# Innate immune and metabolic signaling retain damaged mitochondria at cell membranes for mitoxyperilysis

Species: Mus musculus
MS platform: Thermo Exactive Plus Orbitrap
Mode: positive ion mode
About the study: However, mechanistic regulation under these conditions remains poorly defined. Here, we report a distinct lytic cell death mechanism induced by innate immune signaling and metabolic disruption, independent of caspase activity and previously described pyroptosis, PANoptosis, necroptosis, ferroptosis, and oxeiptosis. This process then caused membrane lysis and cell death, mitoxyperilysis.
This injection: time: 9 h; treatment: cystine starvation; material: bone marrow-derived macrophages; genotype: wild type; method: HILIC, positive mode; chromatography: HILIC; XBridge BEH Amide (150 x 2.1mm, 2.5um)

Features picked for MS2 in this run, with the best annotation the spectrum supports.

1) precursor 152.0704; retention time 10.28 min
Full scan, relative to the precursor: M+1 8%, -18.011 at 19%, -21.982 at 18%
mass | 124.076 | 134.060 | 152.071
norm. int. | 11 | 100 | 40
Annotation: Composition C8H10NO2+; not identified further.
Peaks: m/z 124.076 C7H10NO+ | m/z 134.060 C8H8NO+ | m/z 152.071 C8H10NO2+ (precursor)

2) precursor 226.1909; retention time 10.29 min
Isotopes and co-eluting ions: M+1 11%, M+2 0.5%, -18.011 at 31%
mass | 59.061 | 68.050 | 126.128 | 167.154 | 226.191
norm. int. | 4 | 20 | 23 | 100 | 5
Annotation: Tentative composition C12H24N3O+. Another ion of the same compound would help confirm this.
Peaks: m/z 59.061 C2H7N2+ | m/z 68.050 C4H6N+ | m/z 126.128 C8H16N+ | m/z 167.154 C10H19N2+ | m/z 226.191 C12H24N3O+ (precursor)

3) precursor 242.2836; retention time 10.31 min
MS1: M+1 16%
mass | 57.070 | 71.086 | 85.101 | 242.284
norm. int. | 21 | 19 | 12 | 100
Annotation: Composition C16H36N+; not identified further. Likely class: Organonitrogen compounds.
Peaks: m/z 57.070 C4H9+ | m/z 71.086 C5H11+ | m/z 85.101 C6H13+ | m/z 242.284 C16H36N+ (precursor)

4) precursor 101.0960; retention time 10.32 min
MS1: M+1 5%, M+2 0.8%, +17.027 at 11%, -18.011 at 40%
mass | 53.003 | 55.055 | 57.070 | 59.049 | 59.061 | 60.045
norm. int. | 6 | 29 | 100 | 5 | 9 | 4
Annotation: C6H13O+; most likely C6H12O as [M+H]+. No structure assigned. Likely class: Organooxygen compounds.
Ranked candidates: n-Butyl vinyl ether, C=COCCCC as [M+H]+ (0.09) | 2-Butoxyethanol, CCCCOCCO as [M+H-H2O]+ (0.04) | 1-ethenoxy-2-methylpropane, C=COCC(C)C as [M+H]+ (0.04) | 3-methylpentanal, CCC(C)CC=O as [M+H]+ (0.03) | 3,3-Dimethylbutyraldehyde, CC(C)(C)CC=O as [M+H]+ (0.03) | something else (0.77)
Peaks: m/z 55.055 C4H7+ | m/z 57.070 C4H9+ | m/z 59.049 C3H7O+

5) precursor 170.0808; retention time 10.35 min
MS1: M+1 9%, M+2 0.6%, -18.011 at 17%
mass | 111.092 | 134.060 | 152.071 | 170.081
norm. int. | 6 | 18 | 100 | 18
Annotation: C8H11NO3, seen as [M+H]+; assigned to pyridoxine, Cc1ncc(CO)c(CO)c1O. Likely class: Pyridines and derivatives.
Ranked candidates for C8H11NO3 [M+H]+: pyridoxine, Cc1ncc(CO)c(CO)c1O (0.91) | something else (0.09)
Peaks: m/z 134.060 C8H8NO+ | m/z 152.071 C8H10NO2+ | m/z 170.081 C8H12NO3+ (precursor)

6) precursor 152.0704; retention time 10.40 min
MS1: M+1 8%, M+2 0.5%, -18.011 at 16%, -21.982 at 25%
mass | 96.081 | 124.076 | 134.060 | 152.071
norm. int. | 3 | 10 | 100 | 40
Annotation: Composition C8H10NO2+; not identified further.
Peaks: m/z 124.076 C7H10NO+ | m/z 134.060 C8H8NO+ | m/z 152.071 C8H10NO2+ (precursor)

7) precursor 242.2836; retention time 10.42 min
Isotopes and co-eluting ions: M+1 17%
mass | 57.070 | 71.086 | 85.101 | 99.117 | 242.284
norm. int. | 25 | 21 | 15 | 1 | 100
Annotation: Composition C16H36N+; not identified further. Likely class: Organonitrogen compounds.
Peaks: m/z 57.070 C4H9+ | m/z 71.086 C5H11+ | m/z 85.101 C6H13+ | m/z 242.284 C16H36N+ (precursor)

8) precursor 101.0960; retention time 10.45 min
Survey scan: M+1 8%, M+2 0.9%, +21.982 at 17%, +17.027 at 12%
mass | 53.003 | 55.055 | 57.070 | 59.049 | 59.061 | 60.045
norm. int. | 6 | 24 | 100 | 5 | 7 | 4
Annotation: C6H13O+; most likely C6H12O as [M+H]+. No structure assigned. Likely class: Organooxygen compounds.
Ranked candidates: n-Butyl vinyl ether, C=COCCCC as [M+H]+ (0.09) | 2-Butoxyethanol, CCCCOCCO as [M+H-H2O]+ (0.04) | 1-ethenoxy-2-methylpropane, C=COCC(C)C as [M+H]+ (0.04) | 3-methylpentanal, CCC(C)CC=O as [M+H]+ (0.03) | 3,3-Dimethylbutyraldehyde, CC(C)(C)CC=O as [M+H]+ (0.03) | something else (0.77)
Peaks: m/z 55.055 C4H7+ | m/z 57.070 C4H9+ | m/z 59.049 C3H7O+
